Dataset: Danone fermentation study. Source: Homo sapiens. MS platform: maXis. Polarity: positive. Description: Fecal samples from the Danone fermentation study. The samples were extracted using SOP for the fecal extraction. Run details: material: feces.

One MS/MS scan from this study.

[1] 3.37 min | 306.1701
strong (>30%): 169.047 205.074 [C11H11NO3+•] 218.081 [C12H12NO3+ (loss of C5H12O)] 274.142 [C16H20NO3+ (loss of CH4O)]
medium (5-30%): 138.129 139.039 [C7H7O3+ (loss of C10H17NO)] 186.054 203.059 275.144 306.174
Annotation: Composition C17H24NO4+; not identified further.
Possible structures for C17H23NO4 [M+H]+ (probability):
0.31 Lunacridine, COc1c(CC(O)C(C)C)c(=O)n(C)c2c(OC)cccc12
0.69 none of these
